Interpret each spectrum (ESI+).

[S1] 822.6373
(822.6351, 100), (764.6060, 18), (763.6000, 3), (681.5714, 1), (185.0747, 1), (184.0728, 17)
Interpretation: [M+H]+ of PC O-40:5, C48H88NO7P (rule-based lipid annotation). Observed at 423 s.
Peak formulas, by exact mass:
184.0728 C5H15NO4P+
763.6000 C46H84O6P+ (C2H5NO lost)
764.6060 C46H85O6P+•
822.6351 precursor

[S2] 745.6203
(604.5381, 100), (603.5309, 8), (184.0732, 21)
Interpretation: Likely formula C42H85N2O6P ([M+H]+, ion C42H86N2O6P+). Estimated probability 0.95. Observed at 406 s.
Peak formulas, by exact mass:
184.0732 C5H15NO4P+
604.5381 C35H75NO4P+

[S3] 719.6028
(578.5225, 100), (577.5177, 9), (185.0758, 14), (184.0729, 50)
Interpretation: [M+H]+ of SM 35:0;O2, C40H83N2O6P. Estimated probability 1.00. Observed at 408 s.
Peak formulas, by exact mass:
184.0729 C5H15NO4P+
578.5225 C33H73NO4P+

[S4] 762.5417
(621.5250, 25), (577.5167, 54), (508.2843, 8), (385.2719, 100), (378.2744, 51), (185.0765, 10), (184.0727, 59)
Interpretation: The ion is C44H77NO7P+. Class: Glycerophospholipids. Estimated probability 1.00. Observed at 411 s.
Peak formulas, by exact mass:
184.0727 C5H15NO4P+
378.2744 C19H41NO4P+
577.5167 C37H69O4+
621.5250 C42H69O3+

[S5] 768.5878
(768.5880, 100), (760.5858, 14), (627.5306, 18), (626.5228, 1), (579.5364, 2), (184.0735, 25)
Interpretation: ether phosphatidylcholine; PC O-36:4; C44H82NO7P; [M+H]+. Observed at 394 s.
Peak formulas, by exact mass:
184.0735 C5H15NO4P+
626.5228 C37H73NO4P+
627.5306 C41H71O4+
768.5880 precursor

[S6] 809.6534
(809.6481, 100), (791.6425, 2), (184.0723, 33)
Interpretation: Likely formula C47H89N2O6P ([M+H]+, ion C47H90N2O6P+). Class: Sphingolipids. Estimated probability 0.99. Observed at 412 s.
Peak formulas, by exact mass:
184.0723 C5H15NO4P+
791.6425 C47H88N2O5P+ (H2O lost)
809.6481 precursor

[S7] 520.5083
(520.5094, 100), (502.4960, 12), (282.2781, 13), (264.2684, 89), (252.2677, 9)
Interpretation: The ion is C34H66NO2+. Class: Sphingolipids. Estimated probability 1.00. Observed at 408 s.
Peak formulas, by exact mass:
252.2677 C17H34N+
264.2684 C18H34N+
282.2781 C18H36NO+
502.4960 C34H64NO+ (H2O lost)
520.5094 precursor

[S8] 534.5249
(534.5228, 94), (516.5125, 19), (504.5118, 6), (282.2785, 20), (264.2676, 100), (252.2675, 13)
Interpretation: The ion is C35H68NO2+. Class: Sphingolipids. Estimated probability 1.00. Observed at 426 s.
Peak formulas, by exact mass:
252.2675 C17H34N+
264.2676 C18H34N+
282.2785 C18H36NO+
504.5118 C34H66NO+ (CH2O lost)
516.5125 C35H66NO+ (H2O lost)
534.5228 precursor

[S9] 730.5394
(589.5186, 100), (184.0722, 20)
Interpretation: The ion is C40H77NO8P+. Class: Glycerophospholipids. Estimated probability 0.99. Observed at 396 s.
Peak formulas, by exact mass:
184.0722 C5H15NO4P+
589.5186 C38H69O4+

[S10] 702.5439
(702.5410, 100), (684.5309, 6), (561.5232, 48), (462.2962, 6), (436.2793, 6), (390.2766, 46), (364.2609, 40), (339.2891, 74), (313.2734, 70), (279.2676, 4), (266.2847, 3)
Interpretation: Likely formula C39H76NO7P ([M+H]+, ion C39H77NO7P+). Class: Glycerophospholipids. Estimated probability 0.99. Observed at 422 s.
Peak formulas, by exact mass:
266.2847 C18H36N+
279.2676 C19H35O+
313.2734 C19H37O3+
339.2891 C21H39O3+
390.2766 C20H41NO4P+
436.2793 C21H43NO6P+
462.2962 C23H45NO6P+
561.5232 C37H69O3+
684.5309 C39H75NO6P+ (H2O lost)
702.5410 precursor

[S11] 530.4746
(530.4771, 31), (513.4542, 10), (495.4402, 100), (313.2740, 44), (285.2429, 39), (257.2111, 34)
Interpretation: Ion formula probably C31H64NO5+. Observed at 404 s.
Peak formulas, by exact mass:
257.2111 C15H29O3+
285.2429 C17H33O3+
313.2740 C19H37O3+
495.4402 C31H59O4+ (H2O + NH3 lost)
530.4771 precursor

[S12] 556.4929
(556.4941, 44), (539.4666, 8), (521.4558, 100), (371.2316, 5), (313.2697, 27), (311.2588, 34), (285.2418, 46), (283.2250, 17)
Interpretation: Fragments are those of a diacylglycerol. Mass fits DG 30:1, C33H62O5, as [M+NH4]+. Observed at 414 s.
Peak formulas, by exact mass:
283.2250 C17H31O3+
285.2418 C17H33O3+
311.2588 C19H35O3+
521.4558 C33H61O4+ (H2O + NH3 lost)
539.4666 C33H63O5+ (NH3 lost)
556.4941 precursor

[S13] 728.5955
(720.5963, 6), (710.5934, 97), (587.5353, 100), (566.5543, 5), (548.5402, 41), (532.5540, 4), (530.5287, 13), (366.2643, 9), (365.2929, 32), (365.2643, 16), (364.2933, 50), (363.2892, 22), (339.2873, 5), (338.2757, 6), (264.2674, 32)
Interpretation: The ion is C42H83NO6P+. This ion alone may not settle the call. Estimated probability 0.90. Observed at 409 s.
Peak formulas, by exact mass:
264.2674 C18H34N+
339.2873 C21H39O3+
363.2892 C23H39O3+
365.2929 C22H39NO3+•
530.5287 C36H68NO+
548.5402 C36H70NO2+
587.5353 C39H71O3+

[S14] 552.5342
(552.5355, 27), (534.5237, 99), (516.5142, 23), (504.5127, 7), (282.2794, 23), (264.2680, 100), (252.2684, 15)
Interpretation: ceramide; Cer 18:1;O2/17:0; C35H69NO3; [M+H]+. Observed at 423 s.
Peak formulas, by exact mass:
252.2684 C17H34N+
264.2680 C18H34N+
282.2794 C18H36NO+
504.5127 C34H66NO+ (CH4O2 lost)
516.5142 C35H66NO+ (2 H2O lost)
534.5237 C35H68NO2+ (H2O lost)
552.5355 precursor

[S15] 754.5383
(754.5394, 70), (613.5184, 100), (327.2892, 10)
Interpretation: The ion is C42H77NO8P+. Estimated probability 0.99. Observed at 399 s.
Peak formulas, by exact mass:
327.2892 C20H39O3+
613.5184 C40H69O4+
754.5394 precursor

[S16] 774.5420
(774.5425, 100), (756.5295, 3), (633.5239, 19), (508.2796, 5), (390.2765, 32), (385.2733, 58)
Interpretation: Likely formula C45H76NO7P ([M+H]+, ion C45H77NO7P+). Class: Glycerophospholipids. Estimated probability 1.00. Observed at 399 s.
Peak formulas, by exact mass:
385.2733 C25H37O3+
508.2796 C27H43NO6P+
633.5239 C43H69O3+
756.5295 C45H75NO6P+ (H2O lost)
774.5425 precursor

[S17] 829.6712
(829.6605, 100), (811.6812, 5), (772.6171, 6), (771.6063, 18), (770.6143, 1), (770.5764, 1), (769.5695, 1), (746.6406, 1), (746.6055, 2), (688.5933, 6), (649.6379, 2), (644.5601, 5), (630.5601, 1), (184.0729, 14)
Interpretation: No annotation. Observed at 420 s.

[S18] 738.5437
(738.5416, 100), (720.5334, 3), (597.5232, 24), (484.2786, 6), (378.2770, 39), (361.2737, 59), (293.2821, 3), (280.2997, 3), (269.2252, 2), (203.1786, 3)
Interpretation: Likely formula C42H76NO7P ([M+H]+, ion C42H77NO7P+). Estimated probability 0.99. Observed at 409 s.
Peak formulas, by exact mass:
203.1786 C15H23+
269.2252 C20H29+
280.2997 C19H38N+
293.2821 C20H37O+
361.2737 C23H37O3+
484.2786 C25H43NO6P+
597.5232 C40H69O3+
720.5334 C42H75NO6P+ (H2O lost)
738.5416 precursor

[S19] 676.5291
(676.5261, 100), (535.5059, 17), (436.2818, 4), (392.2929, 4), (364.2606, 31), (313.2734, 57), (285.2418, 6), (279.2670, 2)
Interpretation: [M+H]+ of C37H74NO7P. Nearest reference: PE O-32:1; the fit is partial. Only the total of carbons and double bonds is known. Observed at 421 s.
Peak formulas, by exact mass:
285.2418 C17H33O3+
313.2734 C19H37O3+
392.2929 C20H43NO4P+
676.5261 precursor

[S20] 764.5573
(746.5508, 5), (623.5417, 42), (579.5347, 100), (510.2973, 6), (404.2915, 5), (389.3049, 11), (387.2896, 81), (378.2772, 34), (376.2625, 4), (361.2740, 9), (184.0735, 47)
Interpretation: The ion is C44H79NO7P+. Estimated probability 1.00. Observed at 414 s.
Peak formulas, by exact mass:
184.0735 C5H15NO4P+
361.2740 C23H37O3+
376.2625 C26H34NO+
387.2896 C25H39O3+
389.3049 C25H41O3+
510.2973 C27H45NO6P+
579.5347 C37H71O4+

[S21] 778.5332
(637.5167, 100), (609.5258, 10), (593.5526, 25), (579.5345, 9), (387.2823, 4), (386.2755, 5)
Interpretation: Likely formula C44H76NO8P ([M+H]+, ion C44H77NO8P+). Class: Glycerophospholipids. Estimated probability 0.96. Observed at 394 s.
Peak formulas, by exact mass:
579.5345 C37H71O4+
593.5526 C41H71NO+•
609.5258 C41H69O3+
637.5167 C42H69O4+

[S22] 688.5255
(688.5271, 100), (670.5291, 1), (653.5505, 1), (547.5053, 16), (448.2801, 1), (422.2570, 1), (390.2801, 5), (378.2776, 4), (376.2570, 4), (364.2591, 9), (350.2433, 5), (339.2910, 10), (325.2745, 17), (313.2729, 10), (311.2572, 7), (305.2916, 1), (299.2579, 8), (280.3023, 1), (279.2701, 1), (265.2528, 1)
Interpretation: Likely formula C38H74NO7P ([M+H]+, ion C38H75NO7P+). Class: Glycerophospholipids. Estimated probability 0.98. Observed at 408 s.
Peak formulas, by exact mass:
265.2528 C18H33O+
299.2579 C18H35O3+
311.2572 C19H35O3+
313.2729 C19H37O3+
339.2910 C24H37N+•
350.2433 C17H37NO4P+
364.2591 C18H39NO4P+
448.2801 C22H43NO6P+
547.5053 C36H67O3+
688.5271 precursor

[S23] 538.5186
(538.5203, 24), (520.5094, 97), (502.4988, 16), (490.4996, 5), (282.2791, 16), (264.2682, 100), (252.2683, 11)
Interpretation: Head-group and chain ions give ceramide: Cer 18:1;O2/16:0, C34H67NO3, [M+H]+. Double-bond positions are not determined. Observed at 406 s.
Peak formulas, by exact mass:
252.2683 C17H34N+
264.2682 C18H34N+
282.2791 C18H36NO+
490.4996 C33H64NO+ (CH4O2 lost)
502.4988 C34H64NO+ (2 H2O lost)
520.5094 C34H66NO2+ (H2O lost)
538.5203 precursor

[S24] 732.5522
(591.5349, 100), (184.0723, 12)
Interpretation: The ion is C40H79NO8P+. Class: Glycerophospholipids. Estimated probability 0.99. Observed at 424 s.
Peak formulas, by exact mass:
184.0723 C5H15NO4P+
591.5349 C38H71O4+

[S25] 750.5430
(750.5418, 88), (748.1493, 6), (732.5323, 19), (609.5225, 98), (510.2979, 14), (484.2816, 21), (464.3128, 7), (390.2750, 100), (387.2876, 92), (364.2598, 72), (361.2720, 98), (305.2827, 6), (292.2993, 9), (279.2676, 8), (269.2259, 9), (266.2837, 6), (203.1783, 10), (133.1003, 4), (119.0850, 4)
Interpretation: Likely formula C43H76NO7P ([M+H]+, ion C43H77NO7P+). Estimated probability 0.96. Observed at 401 s.
Peak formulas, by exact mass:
119.0850 C9H11+
133.1003 C10H13+
203.1783 C15H23+
266.2837 C18H36N+
269.2259 C20H29+
279.2676 C19H35O+
292.2993 C20H38N+
305.2827 C21H37O+
361.2720 C23H37O3+
364.2598 C18H39NO4P+
387.2876 C25H39O3+
390.2750 C20H41NO4P+
464.3128 C23H47NO6P+
484.2816 C25H43NO6P+
510.2979 C27H45NO6P+
609.5225 C41H69O3+
732.5323 C43H75NO6P+ (H2O lost)
750.5418 precursor

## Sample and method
Organism or sample type: Mus musculus
Sample metadata: treatment: BSA (control); genotype: RAGE knockout; material: macrophages; method: QTOF positive mode
Dataset: Metabolomics Workbench ST000684 - GNPS - Effect of fatty acids on macrophage (wild type versus knockout) lipid levels
